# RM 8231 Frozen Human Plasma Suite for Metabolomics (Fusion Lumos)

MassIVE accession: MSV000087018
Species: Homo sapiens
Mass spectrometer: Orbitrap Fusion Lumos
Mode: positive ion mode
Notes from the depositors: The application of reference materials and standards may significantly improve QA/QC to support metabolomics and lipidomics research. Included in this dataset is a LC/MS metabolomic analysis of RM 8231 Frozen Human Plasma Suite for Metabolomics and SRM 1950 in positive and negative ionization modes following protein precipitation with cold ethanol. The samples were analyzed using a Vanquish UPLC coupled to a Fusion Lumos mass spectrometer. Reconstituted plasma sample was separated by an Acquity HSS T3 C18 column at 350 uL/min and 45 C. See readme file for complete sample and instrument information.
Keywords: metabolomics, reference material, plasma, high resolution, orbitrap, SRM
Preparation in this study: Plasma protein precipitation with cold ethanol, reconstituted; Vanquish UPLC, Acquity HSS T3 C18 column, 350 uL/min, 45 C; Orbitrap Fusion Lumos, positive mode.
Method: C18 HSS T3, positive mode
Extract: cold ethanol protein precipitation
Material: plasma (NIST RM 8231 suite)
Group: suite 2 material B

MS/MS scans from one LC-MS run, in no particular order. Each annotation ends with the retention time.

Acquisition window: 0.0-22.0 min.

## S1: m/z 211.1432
strong (>30%): 70.065 [C4H8N+] 84.080 [C5H10N+] 148.111 [C10H14N+ loss of CH5NO2] 211.143 [C11H19N2O2+ precursor]
medium (5-30%): 56.964 67.054 [C5H7+] 69.069 [C5H9+] 82.064 [C5H8N+] 84.959 95.085 [C7H11+] 138.127 [C9H16N+ loss of C2H3NO2] 155.085 166.121 [C10H16NO+ loss of CH3NO] 183.148 [C10H19N2O+ loss of CO]
ID: Composition C11H19N2O2+; not identified further. Estimated probability 1.00. Observed at 8.1 min.
Candidates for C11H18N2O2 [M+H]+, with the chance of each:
- NC(CCCCNC1=CC=CC1)C(=O)O (in silico): 0.11
- NC(CCCCN1C=CC=CC1)C(=O)O (in silico): 0.06
- not listed: 0.83

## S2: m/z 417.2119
strong (>30%): 70.065 [C4H8N+] 73.046 91.057 320.159 [C16H22N3O4+ loss of C5H7NO] 346.973
medium (5-30%): 74.046 93.053 [C3H9O3+] 98.059 [C5H8NO+] 107.966 127.085 [C6H11N2O+] 155.080 [C7H11N2O2+] 344.976 345.972 417.212 [C21H29N4O5+ precursor]
ID: C21H29N4O5+; most likely C21H28N4O5 as [M+H]+. No structure assigned. Estimated probability 1.00. Observed at 8.8 min.
Candidates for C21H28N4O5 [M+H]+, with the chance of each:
- O=C(CNC(=O)C1CCCN1C(=O)C1CCCN1)NC(Cc1ccccc1)C(=O)O (in silico): 0.21
- not listed: 0.79

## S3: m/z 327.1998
strong (>30%): 89.059 [C4H9O2+] 90.062
medium (5-30%): 133.085 [C6H13O3+] 134.088
weak (<5%): 72.080 87.043 178.114
ID: [M+H]+ of C14H30O8: heptaethylene glycol, OCCOCCOCCOCCOCCOCCOCCO. Estimated probability 0.97. Observed at 8.6 min.
Candidates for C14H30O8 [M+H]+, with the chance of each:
- heptaethylene glycol, OCCOCCOCCOCCOCCOCCOCCO: 0.97
- not listed: 0.03

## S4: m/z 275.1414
strong (>30%): 86.005 [C3H4NS+] 93.069 [C7H9+] 97.010 [C5H5S+] 132.010 [C4H6NO2S+] 135.080 [C9H11O+] 154.122 [C9H16NO+] 169.067 [C9H13OS+] 212.109 [C11H18NOS+ loss of CH5NO2] 230.120 [C11H20NO2S+ loss of CH3NO] 258.114 [C12H20NO3S+ loss of NH3] 275.141 [C12H23N2O3S+ precursor]
medium (5-30%): 109.100 [C8H13+] 151.057 [C9H11S+] 229.136 [C11H21N2OS+ loss of CH2O2]
ID: C12H23N2O3S+; most likely C12H22N2O3S as [M+H]+. No structure assigned. Estimated probability 0.80. Observed at 8.9 min.
Candidates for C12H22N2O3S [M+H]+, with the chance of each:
- NC(=O)CCCCCCCC1NC(C(=O)O)CS1 (in silico): 0.13
- not listed: 0.87

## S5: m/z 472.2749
strong (>30%): 70.064 [C4H8N+] 155.081 [C7H11N2O2+] 254.149 [C12H20N3O3+]
medium (5-30%): 72.080 [C4H10N+] 80.947 86.096 [C5H12N+] 107.966 127.086 [C6H11N2O+] 213.158 [C11H21N2O2+] 219.133 [C9H19N2O4+] 226.153 [C11H20N3O2+] 339.237 [C17H31N4O3+] 367.235 472.273 [C21H38N5O7+ precursor]
ID: C21H38N5O7+; most likely C21H37N5O7 as [M+H]+. No structure assigned. Estimated probability 0.98. Observed at 8.2 min.
Candidates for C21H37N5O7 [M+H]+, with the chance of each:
- CCC(C)C(NC(=O)C(NC(=O)CNC(=O)C1CCCN1)C(C)C)C(=O)NC(CO)C(=O)O (in silico): 0.10
- CC(C)CC(NC(=O)C(NC(=O)CNC(=O)C1CCCN1)C(C)C)C(=O)NC(CO)C(=O)O (in silico): 0.04
- not listed: 0.86

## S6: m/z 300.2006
strong (>30%): 89.059 [C4H9O2+] 133.085 [C6H13O3+]
medium (5-30%): 177.111 283.174 284.031
weak (<5%): 73.046 84.959 87.044 195.122 267.997 269.980 286.006
ID: [M+NH4]+ of C12H26O7: Hexaethylene glycol, OCCOCCOCCOCCOCCOCCO. Class: Organooxygen compounds. Estimated probability 0.92. Observed at 7.8 min.
Candidates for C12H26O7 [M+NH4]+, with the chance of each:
- Hexaethylene glycol, OCCOCCOCCOCCOCCOCCO: 0.92
- not listed: 0.08

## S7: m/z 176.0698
strong (>30%): 162.054 [C9H8NO2+ loss of CH2] 176.070 [C10H10NO2+ precursor]
medium (5-30%): 56.964 84.959 105.069 [C8H9+ loss of C2HNO2] 116.049 [C8H6N+ loss of C2H4O2] 119.072 [C8H9N+•] 130.065 [C9H8N+ loss of CH2O2] 161.046 [C9H7NO2+•]
weak (<5%): 91.054 [C7H7+ loss of C3H3NO2] 144.043 [C9H6NO+ loss of CH4O] 146.059 [C9H8NO+ loss of CH2O] 148.075 [C9H10NO+ loss of CO] 158.095
ID: C10H10NO2+; most likely C10H9NO2 as [M+H]+. No structure assigned. Estimated probability 0.98. Observed at 7.9 min.
Candidates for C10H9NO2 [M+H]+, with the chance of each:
- 2-methoxyquinolin-8-ol, COc1ccc2cccc(O)c2n1: 0.15
- not listed: 0.85

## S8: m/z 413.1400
strong (>30%): 136.061 [C5H6N5+ protonated adenine] 162.040 [C6H4N5O+] 281.098
medium (5-30%): 120.065 [C4H10NO3+] 301.140
weak (<5%): 74.060 [C3H8NO+] 171.005 189.015
ID: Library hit: N6-Threonylcarbamoyladenosine; C15H20N6O8; [M+H]+; CC(O)C(NC(=O)Nc1ncnc2c1ncn2C1OC(CO)C(O)C1O)C(=O)O. Observed at 8.0 min.

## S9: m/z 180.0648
strong (>30%): 94.064 [C6H8N+ loss of C3H2O3]
medium (5-30%): 95.048 134.059 [C8H8NO+ loss of CH2O2] 134.095 138.054 [C7H8NO2+ loss of C2H2O] 165.993 180.064 [C9H10NO3+ precursor]
weak (<5%): 77.038 [C6H5+] 84.959 108.044 120.044 [C7H6NO+ loss of C2H4O2] 136.075 [C8H10NO+ loss of CO2] 152.070 162.054 [C9H8NO2+ loss of H2O]
ID: C9H9NO3, [M+H]+: 4-Acetamidobenzoic acid or an isomer (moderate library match). CC(=O)Nc1ccc(C(=O)O)cc1. Observed at 8.6 min.

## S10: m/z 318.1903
strong (>30%): 85.028 [C4H5O2+] 157.085 [C8H13O3+] 175.095 [C8H15O4+] 261.129 318.189 [C15H28NO6+ precursor]
medium (5-30%): 60.080 [C3H10N+] 83.085 [C6H11+] 111.079 [C7H11O+] 139.074 [C8H11O2+] 144.101 [C7H14NO2+] 259.116 [C12H19O6+ loss of C3H9N]
weak (<5%): 93.069 129.090 [C7H13O2+] 241.104
ID: Lipid: CAR 8:1;O2 (C15H27NO6, [M+H]+). The places of the oxygens and of any double bond are not determined. Observed at 7.8 min.

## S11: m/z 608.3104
strong (>30%): 89.059 [C4H9O2+] 133.085 [C6H13O3+]
medium (5-30%): 87.043 [C4H7O2+] 177.111 [C8H17O4+] 415.252 [C21H37NO7+•]
weak (<5%): 131.070 221.137 327.200 371.227
ID: C24H50NO16+; most likely C24H46O16 as [M+NH4]+. No structure assigned. Estimated probability 0.96. Observed at 9.2 min.
Candidates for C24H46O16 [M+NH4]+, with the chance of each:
- O=C(O)C1OC(OCCOCCOCCOCCOCCOCCOCCOCCOCCO)C(O)C(O)C1O (in silico): 0.12
- not listed: 0.88

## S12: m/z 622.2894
strong (>30%): 89.059 [C4H9O2+] 103.038 [C4H7O3+] 133.085 [C6H13O3+]
medium (5-30%): 87.043 [C4H7O2+] 131.069 [C6H11O3+] 147.064 [C6H11O4+] 175.095 [C8H15O4+] 177.111 [C8H17O4+] 191.090 [C8H15O5+] 235.116 [C10H19O6+] 429.231 [C18H37O11+]
weak (<5%): 121.085 [C5H13O3+] 163.095 [C7H15O4+] 207.121 [C9H19O5+]
ID: C24H48NO17+; most likely C24H44O17 as [M+NH4]+. No structure assigned. Class: Organooxygen compounds. Estimated probability 0.97. Observed at 9.2 min.
Candidates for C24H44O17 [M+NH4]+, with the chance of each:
- O=C(COCCOCCOCCOCCOCCOCCOCCOCCO)OC1OC(C(=O)O)C(O)C(O)C1O (in silico): 0.14
- not listed: 0.86

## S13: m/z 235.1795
strong (>30%): 86.096 [C5H12N+]
medium (5-30%): 57.069 [C4H9+] 179.106
weak (<5%): 56.964 58.065 [C3H8N+] 67.054 69.069 81.069 84.959 93.070 95.085
ID: C14H23N2O+; most likely C14H22N2O as [M+H]+. No structure assigned. Estimated probability 0.95. Observed at 8.2 min.

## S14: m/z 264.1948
strong (>30%): 58.065 [C3H8N+]
medium (5-30%): 55.054 [C4H7+] 59.068 69.069 [C5H9+] 81.069 [C6H9+] 84.959 95.085 [C7H11+] 98.975 107.048 [C7H7O+] 247.187
weak (<5%): 57.069 [C4H9+] 67.054 [C5H7+] 83.085 [C6H11+] 97.100
ID: C16H26NO2+; most likely C16H25NO2 as [M+H]+. No structure assigned. Estimated probability 0.96. Observed at 9.1 min.
Candidates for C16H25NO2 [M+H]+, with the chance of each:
- Desvenlafaxine, CN(C)CC(c1ccc(O)cc1)C1(O)CCCCC1: 0.10
- Tramadol, COc1cccc(C2(O)CCCCC2CN(C)C)c1: 0.04
- not listed: 0.86

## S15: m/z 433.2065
strong (>30%): 70.065 [C4H8N+] 86.060 [C4H8NO+] 143.081 [C6H11N2O2+] 171.076 [C7H11N2O3+] 336.154 [C18H24O6+•] 433.206 [C21H29N4O6+ precursor]
medium (5-30%): 98.984 114.054 [C5H8NO2+] 120.080 [C8H10N+] 142.049 [C6H8NO3+] 166.086 [C9H12NO2+] 189.086 [C7H13N2O4+] 223.107 [C11H15N2O3+] 286.139 [C14H22O6+•]
ID: C21H29N4O6+; most likely C21H28N4O6 as [M+H]+. No structure assigned. Estimated probability 0.99. Observed at 8.0 min.
Candidates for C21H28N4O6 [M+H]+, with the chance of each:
- O=C(CNC(=O)C1CC(O)CN1C(=O)C1CCCN1)NC(Cc1ccccc1)C(=O)O (in silico): 0.21
- not listed: 0.79

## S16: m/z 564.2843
strong (>30%): 89.059 [C4H9O2+] 133.085 [C6H13O3+] 371.226 [C16H35O9+]
medium (5-30%): 77.898 82.932 107.966 177.111 [C8H17O4+] 180.043 192.773 204.232 216.893 298.706 325.200
ID: C22H46NO15+; most likely C22H42O15 as [M+NH4]+. No structure assigned. Class: Organooxygen compounds. Estimated probability 0.97. Observed at 8.6 min.
Candidates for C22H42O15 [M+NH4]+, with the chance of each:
- O=C(O)C1OC(OCCOCCOCCOCCOCCOCCOCCOCCO)C(O)C(O)C1O (in silico): 0.16
- not listed: 0.84
